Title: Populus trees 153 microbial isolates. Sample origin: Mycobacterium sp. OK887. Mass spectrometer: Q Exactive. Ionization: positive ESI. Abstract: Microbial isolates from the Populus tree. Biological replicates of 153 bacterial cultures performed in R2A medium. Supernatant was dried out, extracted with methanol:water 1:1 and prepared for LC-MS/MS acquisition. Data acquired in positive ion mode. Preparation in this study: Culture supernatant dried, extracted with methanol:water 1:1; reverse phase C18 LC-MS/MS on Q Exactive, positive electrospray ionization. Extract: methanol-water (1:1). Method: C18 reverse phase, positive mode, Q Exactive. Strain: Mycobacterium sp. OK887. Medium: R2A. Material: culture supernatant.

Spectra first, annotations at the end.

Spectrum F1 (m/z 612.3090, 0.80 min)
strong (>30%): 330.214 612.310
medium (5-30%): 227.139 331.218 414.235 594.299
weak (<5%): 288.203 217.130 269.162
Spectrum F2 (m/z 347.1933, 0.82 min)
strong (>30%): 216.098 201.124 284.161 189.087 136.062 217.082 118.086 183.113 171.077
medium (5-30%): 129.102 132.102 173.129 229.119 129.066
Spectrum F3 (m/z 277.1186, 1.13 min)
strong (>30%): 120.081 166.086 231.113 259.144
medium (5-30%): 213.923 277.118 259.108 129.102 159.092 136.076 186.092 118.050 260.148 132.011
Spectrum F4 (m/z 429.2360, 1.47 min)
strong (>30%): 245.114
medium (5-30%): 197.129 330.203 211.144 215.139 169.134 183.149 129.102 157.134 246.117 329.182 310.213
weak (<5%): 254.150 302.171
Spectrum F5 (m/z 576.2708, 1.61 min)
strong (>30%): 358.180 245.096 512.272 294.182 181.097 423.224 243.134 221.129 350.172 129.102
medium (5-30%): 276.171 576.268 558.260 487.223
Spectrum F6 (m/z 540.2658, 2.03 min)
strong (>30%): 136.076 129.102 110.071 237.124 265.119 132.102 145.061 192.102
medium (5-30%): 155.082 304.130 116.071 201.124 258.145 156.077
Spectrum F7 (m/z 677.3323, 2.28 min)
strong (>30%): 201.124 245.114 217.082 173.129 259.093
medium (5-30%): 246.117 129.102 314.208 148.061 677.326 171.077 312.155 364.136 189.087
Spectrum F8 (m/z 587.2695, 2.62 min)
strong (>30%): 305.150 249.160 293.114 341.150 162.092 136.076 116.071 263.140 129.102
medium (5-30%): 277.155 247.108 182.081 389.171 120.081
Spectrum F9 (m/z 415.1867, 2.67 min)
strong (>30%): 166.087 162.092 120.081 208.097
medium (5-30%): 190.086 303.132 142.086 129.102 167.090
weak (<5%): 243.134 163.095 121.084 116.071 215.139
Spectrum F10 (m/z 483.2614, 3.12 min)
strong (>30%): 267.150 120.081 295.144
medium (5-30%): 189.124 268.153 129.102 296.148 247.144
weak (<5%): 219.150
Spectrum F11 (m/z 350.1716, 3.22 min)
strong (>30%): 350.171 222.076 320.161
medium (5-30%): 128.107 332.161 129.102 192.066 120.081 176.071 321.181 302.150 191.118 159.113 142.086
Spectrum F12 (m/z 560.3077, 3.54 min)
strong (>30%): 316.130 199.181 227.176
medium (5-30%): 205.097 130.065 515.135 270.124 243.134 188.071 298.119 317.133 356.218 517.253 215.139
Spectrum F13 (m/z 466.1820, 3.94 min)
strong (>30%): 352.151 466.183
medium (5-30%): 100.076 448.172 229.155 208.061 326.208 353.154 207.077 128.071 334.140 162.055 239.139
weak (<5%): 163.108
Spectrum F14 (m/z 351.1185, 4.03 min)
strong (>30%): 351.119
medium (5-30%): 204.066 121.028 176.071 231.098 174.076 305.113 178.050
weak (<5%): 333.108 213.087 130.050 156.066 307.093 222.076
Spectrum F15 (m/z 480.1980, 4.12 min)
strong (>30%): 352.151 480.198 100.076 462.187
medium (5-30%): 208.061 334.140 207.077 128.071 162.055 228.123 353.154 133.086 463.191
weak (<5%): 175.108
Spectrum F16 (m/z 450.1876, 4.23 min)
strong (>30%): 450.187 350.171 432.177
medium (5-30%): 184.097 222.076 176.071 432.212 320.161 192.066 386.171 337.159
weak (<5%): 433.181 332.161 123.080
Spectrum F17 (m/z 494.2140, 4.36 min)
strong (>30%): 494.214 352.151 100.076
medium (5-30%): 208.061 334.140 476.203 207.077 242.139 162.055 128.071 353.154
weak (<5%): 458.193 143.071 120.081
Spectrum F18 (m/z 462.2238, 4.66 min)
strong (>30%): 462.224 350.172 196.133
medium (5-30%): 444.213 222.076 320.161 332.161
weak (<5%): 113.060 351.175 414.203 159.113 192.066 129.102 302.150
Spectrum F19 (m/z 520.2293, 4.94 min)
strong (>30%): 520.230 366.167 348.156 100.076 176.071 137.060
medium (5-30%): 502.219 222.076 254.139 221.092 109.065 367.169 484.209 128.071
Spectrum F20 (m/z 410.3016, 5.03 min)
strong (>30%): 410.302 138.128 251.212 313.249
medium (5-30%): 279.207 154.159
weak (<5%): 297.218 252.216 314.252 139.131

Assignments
F1 (612.3090): Level 4: C31H39F2N7O4 | [M+H]+.
Peak formulas, by exact mass: 227.139: C11H19N2O3+; 288.203: C12H26N5O3+; 330.214: C14H28N5O4+; 594.299: C31H38F2N7O3+ (loss of H2O); 612.310: precursor
F2 (347.1933): Likely formula C14H26N4O6 ([M+H]+, ion C14H27N4O6+).
Peak formulas, by exact mass: 118.086: C5H12NO2+; 129.066: C5H9N2O2+; 132.102: C6H14NO2+; 171.077: C7H11N2O3+ (loss of C7H16N2O3); 173.129: C8H17N2O2+ (loss of C6H10N2O4); 183.113: C9H15N2O2+ (loss of C5H12N2O4); 189.087: C7H13N2O4+ (loss of C7H14N2O2); 201.124: C9H17N2O3+ (loss of C5H10N2O3); 216.098: C8H14N3O4+ (loss of C6H13NO2); 217.082: C8H13N2O5+ (loss of C6H14N2O); 229.119: C10H17N2O4+ (loss of C4H10N2O2); 284.161: C13H22N3O4+ (loss of CH5NO2)
F3 (277.1186): The ion is C14H17N2O4+.
Peak formulas, by exact mass: 118.050: C4H8NO3+ (loss of C10H9NO); 136.076: C8H10NO+ (loss of C6H7NO3); 159.092: C10H11N2+ (loss of C4H6O4); 166.086: C9H12NO2+ (loss of C5H5NO2); 186.092: C12H12NO+ (loss of C2H5NO3); 231.113: C13H15N2O2+ (loss of CH2O2); 259.108: C14H15N2O3+ (loss of H2O); 277.118: precursor
F4 (429.2360): Likely formula C19H32N4O7 ([M+H]+, ion C19H33N4O7+).
Peak formulas, by exact mass: 157.134: C8H17N2O+; 169.134: C9H17N2O+; 183.149: C10H19N2O+; 197.129: C10H17N2O2+; 211.144: C11H19N2O2+; 215.139: C10H19N2O3+; 245.114: C10H17N2O5+ (loss of C9H16N2O2); 254.150: C12H20N3O3+ (loss of C7H13NO4); 302.171: C13H24N3O5+ (loss of C6H9NO2); 310.213: C16H28N3O3+ (loss of C3H5NO4); 329.182: C14H25N4O5+ (loss of C5H8O2); 330.203: C15H28N3O5+ (loss of C4H5NO2)
F5 (576.2708): Likely formula C24H41N5O9S ([M+H]+, ion C24H42N5O9S+).
Peak formulas, by exact mass: 181.097: C9H13N2O2+; 221.129: C12H17N2O2+; 243.134: C11H19N2O4+; 276.171: C15H22N3O2+; 294.182: C15H24N3O3+; 350.172: C17H24N3O5+; 358.180: C16H28N3O4S+; 423.224: C20H31N4O6+ (loss of C4H11NO3S); 487.223: C21H35N4O7S+ (loss of C3H7NO2); 512.272: C23H38N5O8+ (loss of CH4OS); 558.260: C24H40N5O8S+ (loss of H2O); 576.268: precursor
F6 (540.2658): Likely formula C24H37N5O9 ([M+H]+, ion C24H38N5O9+).
Peak formulas, by exact mass: 110.071: C5H8N3+; 116.071: C5H10NO2+; 132.102: C6H14NO2+; 136.076: C8H10NO+; 145.061: C5H9N2O3+; 155.082: C7H11N2O2+; 156.077: C6H10N3O2+; 192.102: C11H14NO2+; 201.124: C9H17N2O3+; 237.124: C12H17N2O3+; 258.145: C11H20N3O4+; 265.119: C13H17N2O4+; 304.130: C15H18N3O4+
F7 (677.3323): Likely formula C28H48N6O13 ([M+H]+, ion C28H49N6O13+).
Peak formulas, by exact mass: 148.061: C5H10NO4+; 171.077: C7H11N2O3+; 173.129: C8H17N2O2+; 189.087: C7H13N2O4+; 201.124: C9H17N2O3+; 217.082: C8H13N2O5+; 245.114: C10H17N2O5+; 259.093: C10H15N2O6+; 312.155: C14H22N3O5+; 314.208: C15H28N3O4+; 364.136: C13H22N3O9+
F8 (587.2695): Likely formula C29H38N4O9 ([M+H]+, ion C29H39N4O9+).
Peak formulas, by exact mass: 116.071: C5H10NO2+; 136.076: C8H10NO+; 162.092: C10H12NO+; 182.081: C9H12NO3+; 247.108: C13H15N2O3+; 249.160: C14H21N2O2+; 263.140: C14H19N2O3+; 277.155: C15H21N2O3+; 293.114: C14H17N2O5+; 305.150: C16H21N2O4+; 341.150: C19H21N2O4+; 389.171: C20H25N2O6+ (loss of C9H14N2O3)
F9 (415.1867): The ion is C22H27N2O6+.
Peak formulas, by exact mass: 142.086: C7H12NO2+; 162.092: C10H12NO+; 166.087: C9H12NO2+; 190.086: C11H12NO2+; 208.097: C11H14NO3+; 243.134: C11H19N2O4+ (loss of C11H8O2)
Possible structures for C11H13NO3 [2M+H]+ (probability): N-acetylphenylalanine, CC(=O)NC(Cc1ccccc1)C(=O)O (0.30); none of these (0.70)
F10 (483.2614): Likely formula C26H34N4O5 ([M+H]+, ion C26H35N4O5+).
Peak formulas, by exact mass: 189.124: C8H17N2O3+; 219.150: C13H19N2O+; 247.144: C14H19N2O2+; 267.150: C17H19N2O+; 295.144: C18H19N2O2+ (loss of C8H16N2O3)
Possible structures for C26H34N4O5 [M+H]+ (probability): CC(NC(=O)C(NC(=O)C(Cc1ccccc1)NC(=O)C(N)Cc1ccccc1)C(C)C)C(=O)O (in silico) (0.14); none of these (0.86)
F11 (350.1716): Likely formula C17H23N3O5 ([M+H]+, ion C17H24N3O5+).
Peak formulas, by exact mass: 128.107: C7H14NO+; 142.086: C7H12NO2+; 159.113: C7H15N2O2+ (loss of C10H9NO3); 176.071: C10H10NO2+ (loss of C7H14N2O3); 191.118: C11H15N2O+ (loss of C6H9NO4); 192.066: C10H10NO3+ (loss of C7H14N2O2); 222.076: C11H12NO4+ (loss of C6H12N2O); 302.150: C16H20N3O3+ (loss of CH4O2); 320.161: C16H22N3O4+ (loss of CH2O); 332.161: C17H22N3O4+ (loss of H2O); 350.171: precursor
F12 (560.3077): Likely formula C28H41N5O7 ([M+H]+, ion C28H42N5O7+).
Peak formulas, by exact mass: 130.065: C9H8N+; 188.071: C11H10NO2+; 199.181: C11H23N2O+; 205.097: C11H13N2O2+; 215.139: C10H19N2O3+; 227.176: C12H23N2O2+; 243.134: C11H19N2O4+; 270.124: C15H16N3O2+; 298.119: C16H16N3O3+; 316.130: C16H18N3O4+; 356.218: C17H30N3O5+
F13 (466.1820): Ion formula probably C21H28N3O9+.
Peak formulas, by exact mass: 100.076: C5H10NO+; 128.071: C6H10NO2+; 162.055: C9H8NO2+; 163.108: C6H15N2O3+; 207.077: C10H11N2O3+; 208.061: C10H10NO4+; 229.155: C11H21N2O3+; 239.139: C12H19N2O3+; 334.140: C16H20N3O5+ (loss of C5H8O4); 352.151: C16H22N3O6+ (loss of C5H6O3); 448.172: C21H26N3O8+ (loss of H2O); 466.183: precursor
F14 (351.1185): Likely formula C16H18N2O7 ([M+H]+, ion C16H19N2O7+).
Peak formulas, by exact mass: 121.028: C7H5O2+; 130.050: C5H8NO3+; 156.066: C7H10NO3+ (loss of C9H9NO4); 174.076: C7H12NO4+ (loss of C9H7NO3); 176.071: C10H10NO2+ (loss of C6H9NO5); 178.050: C9H8NO3+ (loss of C7H11NO4); 204.066: C11H10NO3+ (loss of C5H9NO4); 213.087: C9H13N2O4+ (loss of C7H6O3); 222.076: C11H12NO4+ (loss of C5H7NO3); 231.098: C9H15N2O5+ (loss of C7H4O2); 305.113: C15H17N2O5+ (loss of CH2O2); 307.093: C14H15N2O6+ (loss of C2H4O); 333.108: C16H17N2O6+ (loss of H2O); 351.119: precursor
Possible structures for C16H18N2O7 [M+H]+ (probability): CC1OC(c2ccccc2O)=NC1C(=O)NC(CCC(=O)O)C(=O)O (in silico) (0.16); none of these (0.84)
F15 (480.1980): Likely formula C22H29N3O9 ([M+H]+, ion C22H30N3O9+).
Peak formulas, by exact mass: 100.076: C5H10NO+; 128.071: C6H10NO2+; 133.086: C6H13O3+; 162.055: C9H8NO2+; 207.077: C10H11N2O3+; 208.061: C10H10NO4+; 228.123: C11H18NO4+; 334.140: C16H20N3O5+ (loss of C6H10O4); 352.151: C16H22N3O6+ (loss of C6H8O3); 462.187: C22H28N3O8+ (loss of H2O); 480.198: precursor
F16 (450.1876): Formula C21H27N3O8 ([M+H]+), rings plus double bonds: 10. No structure assigned.
Peak formulas, by exact mass: 123.080: C8H11O+; 176.071: C10H10NO2+; 184.097: C9H14NO3+; 192.066: C10H10NO3+; 222.076: C11H12NO4+; 320.161: C16H22N3O4+ (loss of C5H6O4); 332.161: C17H22N3O4+ (loss of C4H6O4); 350.171: C17H24N3O5+ (loss of C4H4O3); 386.171: C20H24N3O5+ (loss of CH2O2 + H2O); 432.177: C21H26N3O7+ (loss of H2O); 450.187: precursor
F17 (494.2140): Likely formula C23H31N3O9 ([M+H]+, ion C23H32N3O9+).
Peak formulas, by exact mass: 100.076: C5H10NO+; 128.071: C6H10NO2+; 143.071: C7H11O3+; 162.055: C9H8NO2+; 207.077: C10H11N2O3+; 208.061: C10H10NO4+; 242.139: C12H20NO4+; 334.140: C16H20N3O5+ (loss of C7H12O4); 352.151: C16H22N3O6+ (loss of C7H10O3); 458.193: C23H28N3O7+ (loss of 2 H2O); 476.203: C23H30N3O8+ (loss of H2O); 494.214: precursor
F18 (462.2238): Likely formula C23H31N3O7 ([M+H]+, ion C23H32N3O7+).
Peak formulas, by exact mass: 113.060: C6H9O2+; 159.113: C7H15N2O2+; 192.066: C10H10NO3+; 196.133: C11H18NO2+; 222.076: C11H12NO4+; 302.150: C16H20N3O3+ (loss of C7H12O4); 320.161: C16H22N3O4+ (loss of C7H10O3); 332.161: C17H22N3O4+ (loss of C6H10O3); 350.172: C17H24N3O5+ (loss of C6H8O2); 414.203: C22H28N3O5+ (loss of CH4O2); 444.213: C23H30N3O6+ (loss of H2O); 462.224: precursor
F19 (520.2293): Likely formula C25H33N3O9 ([M+H]+, ion C25H34N3O9+). Class: Carboxylic acids and derivatives.
Peak formulas, by exact mass: 100.076: C5H10NO+; 109.065: C7H9O+; 128.071: C6H10NO2+; 137.060: C8H9O2+; 176.071: C10H10NO2+; 221.092: C11H13N2O3+; 222.076: C11H12NO4+; 254.139: C13H20NO4+; 348.156: C17H22N3O5+ (loss of C8H12O4); 366.167: C17H24N3O6+ (loss of C8H10O3); 484.209: C25H30N3O7+ (loss of 2 H2O); 502.219: C25H32N3O8+ (loss of H2O); 520.230: precursor
Possible structures for C25H33N3O9 [M+H]+ (probability): CC1OC(c2ccccc2O)=NC1C(=O)NC(CCCCN(O)C(=O)C=CCCCCC(=O)O)C(=O)O (in silico) (0.10); none of these (0.90)
F20 (410.3016): Likely formula C22H39N3O4 ([M+H]+, ion C22H40N3O4+).
Peak formulas, by exact mass: 138.128: C9H16N+; 154.159: C10H20N+; 251.212: C15H27N2O+ (loss of C7H13NO3); 279.207: C16H27N2O2+ (loss of C6H13NO2); 297.218: C16H29N2O3+ (loss of C6H11NO); 313.249: C17H33N2O3+ (loss of C5H7NO); 410.302: precursor
